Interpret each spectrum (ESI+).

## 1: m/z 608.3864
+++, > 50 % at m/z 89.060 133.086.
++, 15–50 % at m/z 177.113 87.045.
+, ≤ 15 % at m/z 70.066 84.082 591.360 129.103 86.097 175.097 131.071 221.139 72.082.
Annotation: Ion formula C26H58NO14+; adduct and structure open. (p = 0.99). Observed at 2.3 min.
Peak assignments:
  87.045 = C4H7O2+
  89.060 = C4H9O2+
  131.071 = C6H11O3+
  133.086 = C6H13O3+
  175.097 = C8H15O4+
  177.113 = C8H17O4+
  591.360 = C26H55O14+ loss of NH3

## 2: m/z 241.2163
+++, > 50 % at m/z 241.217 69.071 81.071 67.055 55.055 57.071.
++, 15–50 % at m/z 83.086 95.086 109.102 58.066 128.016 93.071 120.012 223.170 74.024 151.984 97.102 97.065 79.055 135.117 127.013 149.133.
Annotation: Ion formula C15H29O2+; adduct and structure open. (p = 1.00). Observed at 0.4 min.
Peak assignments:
  55.055 = C4H7+
  57.071 = C4H9+
  67.055 = C5H7+
  69.071 = C5H9+
  79.055 = C6H7+
  81.071 = C6H9+
  83.086 = C6H11+
  93.071 = C7H9+
  95.086 = C7H11+
  97.065 = C6H9O+
  97.102 = C7H13+
  109.102 = C8H13+
  241.217 = precursor

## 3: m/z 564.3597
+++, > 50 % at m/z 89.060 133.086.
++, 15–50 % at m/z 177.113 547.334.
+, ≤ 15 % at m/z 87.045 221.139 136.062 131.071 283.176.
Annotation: dodecaethylene glycol, C24H50O13, [M+NH4]+, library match (level 2). SMILES C(COCCOCCOCCOCCOCCOCCOCCO)OCCOCCOCCOCCO. Observed at 2.3 min.
Peak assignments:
  87.045 = C4H7O2+
  89.060 = C4H9O2+
  131.071 = C6H11O3+
  133.086 = C6H13O3+
  177.113 = C8H17O4+
  221.139 = C10H21O5+
  547.334 = C24H51O13+ loss of NH3

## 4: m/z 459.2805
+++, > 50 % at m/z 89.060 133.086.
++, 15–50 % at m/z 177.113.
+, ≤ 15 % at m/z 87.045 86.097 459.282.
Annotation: Best structure, with high confidence: decaethylene glycol, OCCOCCOCCOCCOCCOCCOCCOCCOCCOCCO (C20H42O11, [M+H]+). (p = 0.91). Observed at 2.3 min.
Peak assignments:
  87.045 = C4H7O2+
  89.060 = C4H9O2+
  133.086 = C6H13O3+
  177.113 = C8H17O4+
  459.282 = precursor
Ranked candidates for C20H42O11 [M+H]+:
  0.91 decaethylene glycol, OCCOCCOCCOCCOCCOCCOCCOCCOCCOCCO
  0.09 none of these

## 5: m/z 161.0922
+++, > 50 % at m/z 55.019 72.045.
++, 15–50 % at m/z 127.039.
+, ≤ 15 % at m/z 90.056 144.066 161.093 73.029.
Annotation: C6H13N2O3+; most likely C6H9NO3 as [M+NH4]+. No structure assigned. Likely class: Carboxylic acids and derivatives. (p = 0.93). Observed at 0.4 min.
Peak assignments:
  55.019 = C3H3O+
  72.045 = C3H6NO+ loss of C3H7NO2
  90.056 = C3H8NO2+ loss of C3H5NO
  144.066 = C6H10NO3+ loss of NH3
  161.093 = precursor
Ranked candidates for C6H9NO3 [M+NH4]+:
  0.45 (3-amino-3-oxopropyl) prop-2-enoate, C=CC(=O)OCCC(N)=O
  0.18 (1-amino-1-oxopropan-2-yl) prop-2-enoate, C=CC(=O)OC(C)C(N)=O
  0.37 none of these

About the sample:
Organism: Mus musculus
Acquired on: Q Exactive Plus
Preparation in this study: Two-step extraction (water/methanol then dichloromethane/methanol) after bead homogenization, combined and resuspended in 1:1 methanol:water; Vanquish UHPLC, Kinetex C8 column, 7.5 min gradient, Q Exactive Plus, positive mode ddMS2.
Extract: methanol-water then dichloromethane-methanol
Health: influenza
Latitude and longitude as deposited: 35.19 N, 97.44 W
Treatment: influenza A virus infection
Material: lung tissue
Method: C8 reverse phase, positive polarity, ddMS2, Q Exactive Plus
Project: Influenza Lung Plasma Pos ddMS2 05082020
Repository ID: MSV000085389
